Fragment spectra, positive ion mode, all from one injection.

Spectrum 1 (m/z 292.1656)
{96.8635, 21.1},{130.0660, 34.4} C9H8N+,{146.0596, 16.7},{159.0925, 51.4} C10H11N2+,{188.0714, 73.0} C11H10NO2+,{201.1037, 95.0} C12H13N2O+,{205.0982, 25.0} C11H13N2O2+,{229.0988, 33.1} C13H13N2O2+,{247.1087, 100.0} C13H15N2O3+.
Annotation: Composition C15H22N3O3+; not identified further. Likely class: Carboxylic acids and derivatives.

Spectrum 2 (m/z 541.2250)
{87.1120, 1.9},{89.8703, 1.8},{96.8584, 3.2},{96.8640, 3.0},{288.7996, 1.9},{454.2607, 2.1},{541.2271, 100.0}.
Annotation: No annotation.

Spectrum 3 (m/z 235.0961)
{56.8894, 5.3},{71.9933, 4.6},{96.8607, 31.4},{118.0871, 11.1},{143.0494, 15.2} C10H7O+,{148.8604, 4.6},{160.0523, 17.2} C10H8O2+•,{163.0559, 5.2} C13H7+,{175.0758, 100.0} C11H11O2+,{187.0760, 31.5} C12H11O2+,{215.0037, 4.9},{235.0959, 6.6} precursor.
Annotation: Composition C13H15O4+; not identified further.
Structure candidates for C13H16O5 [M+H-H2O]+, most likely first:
- COc1cc(C2OCC3C(O)OCC23)ccc1O (in silico): 0.11
- not listed: 0.89

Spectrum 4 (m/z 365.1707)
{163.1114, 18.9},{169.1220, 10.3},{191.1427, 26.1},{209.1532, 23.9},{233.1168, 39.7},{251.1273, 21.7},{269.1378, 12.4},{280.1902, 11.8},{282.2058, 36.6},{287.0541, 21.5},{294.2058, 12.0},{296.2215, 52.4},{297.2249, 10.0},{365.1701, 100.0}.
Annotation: Unknown.

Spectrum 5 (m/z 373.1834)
{57.9572, 4.8},{96.8622, 29.2},{119.0864, 8.0} C9H11+,{133.1017, 13.8} C10H13+,{135.1174, 7.7} C10H15+,{175.1491, 15.4} C13H19+,{185.0428, 5.9} C6H10NaO5+,{211.1310, 30.2} C10H20NaO3+,{211.1700, 9.8} C13H23O2+,{373.1843, 100.0} precursor.
Annotation: Composition C16H30NaO8+; not identified further. Another ion of the same compound would help confirm this.

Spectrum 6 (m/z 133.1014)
{55.0554, 0.6},{73.8834, 0.7},{79.0552, 4.0} C6H7+,{91.0552, 15.2} C7H7+,{93.0709, 4.2} C7H9+,{96.8615, 8.1},{103.0551, 1.9},{105.0707, 49.0} C8H9+,{115.0550, 4.8},{117.0706, 5.1} C9H9+,{118.0784, 5.9} C9H10+•,{129.0721, 0.6},{131.0860, 5.5},{133.1017, 100.0} precursor.
Annotation: Composition C10H13+; not identified further. Likely class: Benzene and substituted derivatives.

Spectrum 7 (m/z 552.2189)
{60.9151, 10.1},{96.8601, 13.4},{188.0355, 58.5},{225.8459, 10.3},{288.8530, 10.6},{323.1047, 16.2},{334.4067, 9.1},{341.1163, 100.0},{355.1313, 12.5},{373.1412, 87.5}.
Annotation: No confident match or formula.

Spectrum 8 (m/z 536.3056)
{71.0500, 33.3} C4H7O+,{83.0501, 6.3} C5H7O+,{85.0292, 57.7} C4H5O2+,{95.0863, 8.5} C7H11+,{96.8621, 8.1},{119.0861, 33.8} C9H11+,{129.0548, 22.4} C6H9O3+,{133.1015, 43.0} C10H13+,{135.1176, 7.9} C10H15+,{147.0656, 7.9} C6H11O4+,{175.1483, 100.0} C13H19+,{193.1591, 28.9} C13H21O+,{211.1694, 70.1} C13H23O2+,{309.1194, 6.1} C12H21O9+.
Annotation: C25H46NO11+; most likely C25H42O11 as [M+NH4]+. No structure assigned.

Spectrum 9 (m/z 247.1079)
{96.8595, 5.8},{96.8643, 7.5},{130.0657, 36.5} C9H8N+ indolylmethyl (quinolinium),{132.0819, 10.5} C9H10N+ from *Cc1c[nH]c2ccccc12,{146.0607, 27.1} C9H8NO+,{159.0923, 96.0} C10H11N2+ tryptophan immonium,{170.0608, 14.9} C11H8NO+,{187.0882, 14.6} C11H11N2O+,{187.1126, 17.9},{188.0712, 100.0} C11H10NO2+ from *C(Cc1c[nH]c2ccccc12)C(=O)O,{201.1030, 68.9} C12H13N2O+,{201.1291, 9.9},{205.0982, 16.6} C11H13N2O2+,{229.1233, 8.8}.
Annotation: C13H14N2O3, seen as [M+H]+. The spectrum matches N-Acetyltryptophan, CC(O)=NC(Cc1c[nH]c2ccccc12)C(=O)O (MSI level 2). Regioisomers cannot be ruled out by MS2. (Organic acids and derivatives > Carboxylic acids and derivatives).

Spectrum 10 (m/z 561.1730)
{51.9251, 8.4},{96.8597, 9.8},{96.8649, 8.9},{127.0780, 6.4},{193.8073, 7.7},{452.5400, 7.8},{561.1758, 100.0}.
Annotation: No confident match or formula.

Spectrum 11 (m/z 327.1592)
{96.8632, 4.1},{103.0550, 8.4} C8H7+,{105.0708, 4.1} C8H9+,{121.0655, 6.3} C8H9O+,{131.0497, 18.3} C9H7O+,{133.0653, 44.8} C9H9O+,{135.0808, 9.4} C9H11O+,{137.0602, 100.0} C8H9O2+,{145.0652, 8.1} C10H9O+,{151.0758, 16.8} C9H11O2+,{163.0758, 74.1} C10H11O2+,{263.1069, 5.2} C18H15O2+,{295.1337, 23.7} C19H19O3+,{327.1600, 34.2} precursor.
Annotation: Composition C20H23O4+; not identified further.

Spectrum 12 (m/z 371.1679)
{96.8617, 2.5},{185.0426, 10.8} C6H10NaO5+,{209.1155, 62.8} C10H18NaO3+,{371.1688, 100.0} precursor.
Annotation: Composition C16H28NaO8+; not identified further.

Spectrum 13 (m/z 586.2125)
{57.0345, 4.5} C3H5O+,{61.0293, 4.6} C2H5O2+,{69.0343, 6.7} C4H5O+,{85.0292, 77.0} C4H5O2+,{91.0550, 100.0} C7H7+,{96.8618, 32.7},{97.0290, 17.4} C5H5O2+,{127.0395, 18.0} C6H7O3+,{145.0496, 34.2} C6H9O4+,{163.0603, 10.4} C6H11O5+,{167.0352, 4.3} C8H7O4+,{245.0819, 22.9} C14H13O4+,{371.1133, 5.9},{389.1244, 9.0} C20H21O8+.
Annotation: C26H36NO14+; most likely C26H32O14 as [M+NH4]+. No structure assigned.

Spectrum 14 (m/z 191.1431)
{69.0345, 5.5} C4H5O+,{81.0708, 3.1},{93.0707, 2.1},{105.0706, 3.5},{107.0862, 12.5} C8H11+,{109.1018, 4.8} C8H13+,{121.1018, 8.4} C9H13+,{131.0860, 3.1},{133.1017, 100.0} C10H13+,{135.0810, 2.8},{137.0965, 19.3} C9H13O+,{149.1329, 9.7} C11H17+,{173.1331, 9.0} C13H17+,{191.1435, 11.5} precursor.
Annotation: Composition C13H19O+; not identified further.

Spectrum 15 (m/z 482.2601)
{71.0501, 5.6} C4H7O+,{73.0296, 3.5},{81.0709, 7.4} C6H9+,{85.0293, 11.7} C4H5O2+,{93.0706, 7.5} C7H9+,{96.8612, 5.8},{97.0293, 10.3} C5H5O2+,{107.0862, 4.7} C8H11+,{115.0394, 4.1} C5H7O3+,{127.0401, 3.7},{135.1172, 17.2} C10H15+,{145.0498, 5.2} C6H9O4+,{153.1278, 100.0} C10H17O+,{287.0558, 4.2}.
Annotation: C21H40NO11+; most likely C21H36O11 as [M+NH4]+. No structure assigned.
Structure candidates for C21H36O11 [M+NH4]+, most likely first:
- C=CC1(C)CCC(C(C)(C)OC2OC(COC3OCC(O)(CO)C3O)C(O)C(O)C2O)O1: 0.13
- CC1(C)C2CCC(O)(COC3OC(COC4OCC(O)(CO)C4O)C(O)C(O)C3O)C1C2: 0.04
- CC1(C)OC2(C)CCC1CC2OC1OC(COC2OCC(O)(CO)C2O)C(O)C(O)C1O: 0.04
- Linalool oxide D 3-[apiosyl-(1->6)-glucoside], C=CC1(C)CCC(OC2OC(COC3OCC(O)(CO)C3O)C(O)C(O)C2O)C(C)(C)O1: 0.04
- not listed: 0.75

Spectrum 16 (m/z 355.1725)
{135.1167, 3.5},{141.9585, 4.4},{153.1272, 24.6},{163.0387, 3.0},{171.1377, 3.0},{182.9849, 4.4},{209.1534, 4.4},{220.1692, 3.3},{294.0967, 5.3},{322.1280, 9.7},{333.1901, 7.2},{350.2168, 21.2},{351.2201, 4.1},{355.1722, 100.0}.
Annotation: Not annotated.

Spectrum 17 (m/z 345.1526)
{96.8610, 1.1},{143.0331, 0.9} C4H8NaO4+,{183.1002, 5.3} C8H16NaO3+,{185.0432, 2.3} C6H10NaO5+,{203.0536, 9.9} C6H12NaO6+,{345.1537, 100.0} precursor.
Annotation: C14H26NaO8+; most likely C14H26O8 as [M+Na]+. No structure assigned. Likely class: Fatty Acyls.
Structure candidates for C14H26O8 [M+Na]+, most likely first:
- CCCCCC(CC(=O)O)OC1OC(CO)C(O)C(O)C1O: 0.14
- not listed: 0.86

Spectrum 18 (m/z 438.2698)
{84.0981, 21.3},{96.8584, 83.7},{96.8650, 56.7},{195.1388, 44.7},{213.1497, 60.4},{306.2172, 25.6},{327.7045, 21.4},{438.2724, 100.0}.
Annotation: No annotation.

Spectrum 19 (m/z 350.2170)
{71.0501, 6.1} C4H7O+,{73.0661, 1.7},{81.0708, 6.7} C6H9+,{87.9651, 1.1},{93.0706, 5.5} C7H9+,{95.0867, 1.5},{96.8596, 9.2},{96.8663, 2.5},{107.0865, 4.8} C8H11+,{135.1172, 16.7} C10H15+,{153.1279, 100.0} C10H17O+,{180.1204, 1.3},{260.8569, 1.2},{329.7101, 1.3}.
Annotation: Composition C16H32NO7+; not identified further.

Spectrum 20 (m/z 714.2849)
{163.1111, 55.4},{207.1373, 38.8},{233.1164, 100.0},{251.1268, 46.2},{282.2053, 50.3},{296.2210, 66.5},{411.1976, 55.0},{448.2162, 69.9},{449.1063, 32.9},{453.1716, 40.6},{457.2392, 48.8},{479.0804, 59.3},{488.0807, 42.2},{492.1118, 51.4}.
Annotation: No annotation.

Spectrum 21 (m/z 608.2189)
{69.0347, 13.3} C4H5O+,{81.0346, 19.3} C5H5O+,{85.0294, 52.5} C4H5O2+,{87.0087, 22.4} C3H3O3+,{96.8613, 28.5},{97.0293, 33.1} C5H5O2+,{105.0188, 28.4} C3H5O4+,{109.0291, 19.3} C6H5O2+,{127.0394, 60.5} C6H7O3+,{145.0500, 22.4} C6H9O4+,{159.0294, 17.5} C6H7O5+,{181.0863, 100.0} C10H13O3+,{205.0862, 34.4} C12H13O3+,{231.0510, 17.3} C9H11O7+.
Annotation: C25H38NO16+; most likely C25H34O16 as [M+NH4]+. No structure assigned. Likely class: Organooxygen compounds.

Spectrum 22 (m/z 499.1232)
{89.0394, 1.4},{95.0501, 1.4},{96.8632, 1.3},{117.0342, 3.1},{135.0446, 6.2} C8H7O2+,{145.0290, 9.4} C9H5O2+,{163.0396, 100.0} C9H7O3+,{319.0824, 11.9} C16H15O7+,{499.1252, 11.6} precursor.
Annotation: Composition C25H23O11+; not identified further. Likely class: Organooxygen compounds.

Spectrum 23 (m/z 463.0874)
{71.0138, 1.1},{73.0294, 1.7} C3H5O2+,{85.0293, 7.0} C4H5O2+,{113.0240, 4.5} C5H5O3+,{141.0186, 1.6} C6H5O4+,{159.0291, 1.7} C6H7O5+,{287.0556, 100.0} C15H11O6+.
Annotation: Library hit: Kaempferol 3-glucuronide; C21H18O12; [M+H]+; O=C(O)C1OC(Oc2c(-c3ccc(O)cc3)oc3cc(O)cc(O)c3c2=O)C(O)C(O)C1O. Stereochemistry is not determined. Compound class: Phenylpropanoids and polyketides / Flavonoids.

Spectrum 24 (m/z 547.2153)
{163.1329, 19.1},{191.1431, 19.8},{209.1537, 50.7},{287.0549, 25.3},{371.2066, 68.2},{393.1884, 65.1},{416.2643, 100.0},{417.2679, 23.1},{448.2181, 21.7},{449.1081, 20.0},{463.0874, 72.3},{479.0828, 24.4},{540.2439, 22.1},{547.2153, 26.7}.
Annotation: Unassigned.

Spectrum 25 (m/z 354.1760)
{69.0345, 20.6} C4H5O+,{81.0345, 12.0} C5H5O+,{85.0293, 80.9} C4H5O2+,{87.0086, 36.6} C3H3O3+,{96.8584, 15.0},{96.8652, 9.0},{97.0292, 31.5} C5H5O2+,{105.0190, 100.0} C3H5O4+,{109.0293, 29.8} C6H5O2+,{127.0396, 94.9} C6H7O3+,{145.0498, 24.7} C6H9O4+,{159.0293, 10.0} C6H7O5+,{231.0502, 37.1},{249.0627, 12.9}.
Annotation: C14H28NO9+; most likely C14H24O9 as [M+NH4]+. No structure assigned. Likely class: Fatty Acyls.
Structure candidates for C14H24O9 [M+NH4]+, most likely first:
- CC(C)CCOC1OC(COC(=O)CC(=O)O)C(O)C(O)C1O (in silico): 0.07
- CCCCCOC1OC(COC(=O)CC(=O)O)C(O)C(O)C1O (in silico): 0.05
- not listed: 0.88

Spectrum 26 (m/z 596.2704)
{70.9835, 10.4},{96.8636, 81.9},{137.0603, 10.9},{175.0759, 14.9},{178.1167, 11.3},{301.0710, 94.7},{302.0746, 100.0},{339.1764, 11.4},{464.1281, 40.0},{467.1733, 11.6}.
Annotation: No annotation.

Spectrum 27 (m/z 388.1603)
{69.0345, 22.5} C4H5O+,{81.0344, 16.1} C5H5O+,{85.0293, 98.4} C4H5O2+,{87.0086, 37.0} C3H3O3+,{97.0292, 36.1} C5H5O2+,{99.0449, 16.0} C5H7O2+,{105.0190, 100.0} C3H5O4+,{109.0291, 33.2} C6H5O2+,{127.0395, 88.4} C6H7O3+,{145.0500, 32.1} C6H9O4+,{159.0293, 16.8} C6H7O5+,{231.0506, 39.8} C9H11O7+,{249.0613, 14.6} C9H13O8+,{388.1609, 20.5} precursor.
Annotation: Composition C17H26NO9+; not identified further. Likely class: Organooxygen compounds.

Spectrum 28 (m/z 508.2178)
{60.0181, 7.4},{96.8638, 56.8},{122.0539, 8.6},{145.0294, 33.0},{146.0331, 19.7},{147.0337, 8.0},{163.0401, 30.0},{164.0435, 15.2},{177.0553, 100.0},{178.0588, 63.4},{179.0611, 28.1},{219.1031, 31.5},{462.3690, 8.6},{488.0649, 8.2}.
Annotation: No confident match or formula.

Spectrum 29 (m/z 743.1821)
{69.0346, 1.0},{81.0345, 2.5},{89.0394, 1.8},{96.8617, 1.4},{117.0341, 1.8},{135.0446, 4.8} C8H7O2+,{145.0288, 5.9} C9H5O2+,{163.0394, 100.0} C9H7O3+,{181.0500, 6.5} C9H9O4+,{259.0608, 1.6},{287.0558, 34.8} C15H11O6+,{307.0818, 3.9},{325.0923, 6.0} C15H17O8+,{419.0997, 3.0}.
Annotation: Composition C35H35O18+; not identified further. Likely class: Flavonoids.

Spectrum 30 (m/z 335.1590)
{60.9391, 4.9},{96.8614, 8.5},{122.0607, 7.5} C7H8NO+,{131.9760, 5.7},{136.0765, 19.3} C8H10NO+,{164.0711, 100.0} C9H10NO2+,{166.8399, 4.2},{182.0818, 100.0} C9H12NO3+,{185.9565, 5.0}.
Annotation: Composition C17H23N2O5+; not identified further.
Structure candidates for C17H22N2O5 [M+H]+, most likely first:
- CC(=O)c1c(C)[nH]c(C(=O)N2CC3COCCC3(C(=O)O)C2)c1C: 0.34
- not listed: 0.66
